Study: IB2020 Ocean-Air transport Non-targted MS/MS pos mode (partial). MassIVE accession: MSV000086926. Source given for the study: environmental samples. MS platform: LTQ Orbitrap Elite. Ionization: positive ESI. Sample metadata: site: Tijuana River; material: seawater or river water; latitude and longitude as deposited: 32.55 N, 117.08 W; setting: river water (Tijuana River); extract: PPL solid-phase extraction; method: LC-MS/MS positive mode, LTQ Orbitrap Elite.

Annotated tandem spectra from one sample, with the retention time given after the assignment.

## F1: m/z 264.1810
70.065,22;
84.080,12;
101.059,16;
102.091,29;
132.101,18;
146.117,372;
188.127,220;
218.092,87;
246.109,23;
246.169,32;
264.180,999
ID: Ion formula probably C12H26NO5+. Estimated probability 0.88. Observed at 1.4 min.
Annotated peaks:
70.065: C4H8N+ (C8H18O5 lost)
101.059: C5H9O2+ (C7H17NO3 lost)
102.091: C5H12NO+ (C7H14O4 lost)
132.101: C6H14NO2+ (C6H12O3 lost)
146.117: C7H16NO2+ (C5H10O3 lost)
188.127: C9H18NO3+ (C3H8O2 lost)
246.169: C12H24NO4+ (H2O lost)
264.180: C12H26NO5+ (precursor)

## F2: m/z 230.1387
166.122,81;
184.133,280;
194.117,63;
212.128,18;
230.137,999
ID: C11H20NO4+; most likely C11H19NO4 as [M+H]+. No structure assigned. Likely class: Carboxylic acids and derivatives. Estimated probability 0.98. Observed at 2.0 min.
Ranked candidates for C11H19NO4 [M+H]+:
1-(5-carboxypentyl)pyrrolidine-2-carboxylic acid, O=C(O)CCCCCN1CCCC1C(=O)O 24%
CC(C)CC(C(=O)O)N1CCCC1C(=O)O 13%
O=C(O)CCCC(NC1CCCC1)C(=O)O 5%
C=CCCCNC(CCCC(=O)O)C(=O)O (in silico) 3%
other 55%
Annotated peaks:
166.122: C10H16NO+ (CH2O2 + H2O lost)
184.133: C10H18NO2+ (CH2O2 lost)
194.117: C11H16NO2+ (2 H2O lost)
212.128: C11H18NO3+ (H2O lost)
230.137: C11H20NO4+ (precursor)

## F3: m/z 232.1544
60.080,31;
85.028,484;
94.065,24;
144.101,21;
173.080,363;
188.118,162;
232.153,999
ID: Composition C11H22NO4+; not identified further. Estimated probability 1.00. Observed at 1.9 min.
Annotated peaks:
60.080: C3H10N+ (C8H12O4 lost)
85.028: C4H5O2+ (C7H17NO2 lost)
94.065: C6H8N+ (C5H14O4 lost)
144.101: C7H14NO2+ (C4H8O2 lost)
173.080: C8H13O4+ (C3H9N lost)
232.153: C11H22NO4+ (precursor)

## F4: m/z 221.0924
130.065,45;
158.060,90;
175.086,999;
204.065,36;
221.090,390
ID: Composition C11H13N2O3+; not identified further. Likely class: Indoles and derivatives. Estimated probability 1.00. Observed at 1.4 min.
Annotated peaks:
130.065: C9H8N+ (C2H5NO3 lost)
158.060: C10H8NO+ (CH5NO2 lost)
175.086: C10H11N2O+ (CH2O2 lost)
221.090: C11H13N2O3+ (precursor)

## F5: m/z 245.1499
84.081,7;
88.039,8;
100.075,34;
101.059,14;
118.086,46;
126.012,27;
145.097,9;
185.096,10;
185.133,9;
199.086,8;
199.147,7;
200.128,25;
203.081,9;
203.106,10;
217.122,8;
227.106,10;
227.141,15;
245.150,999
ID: Composition C11H21N2O4+; not identified further. Likely class: Carboxylic acids and derivatives. Estimated probability 0.97. Observed at 1.5 min.
Annotated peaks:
84.081: C5H10N+ (C6H11NO4 lost)
88.039: C3H6NO2+ (C8H15NO2 lost)
100.075: C5H10NO+ (C6H11NO3 lost)
101.059: C5H9O2+ (C6H12N2O2 lost)
118.086: C5H12NO2+ (C6H9NO2 lost)
145.097: C6H13N2O2+ (C5H8O2 lost)
200.128: C10H18NO3+ (CH3NO lost)
245.150: C11H21N2O4+ (precursor)

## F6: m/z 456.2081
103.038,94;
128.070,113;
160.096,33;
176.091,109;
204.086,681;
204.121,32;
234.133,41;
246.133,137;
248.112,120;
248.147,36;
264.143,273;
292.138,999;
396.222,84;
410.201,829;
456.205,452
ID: Ion formula probably C18H34NO12+. Estimated probability 0.63. Observed at 2.3 min.
Annotated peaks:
103.038: C4H7O3+
128.070: C6H10NO2+
176.091: C7H14NO4+
204.086: C8H14NO5+
234.133: C10H20NO5+
246.133: C11H20NO5+
248.112: C10H18NO6+
264.143: C11H22NO6+ (C7H12O6 lost)
292.138: C12H22NO7+ (C6H12O5 lost)
410.201: C17H32NO10+ (CH2O2 lost)
456.205: C18H34NO12+ (precursor)
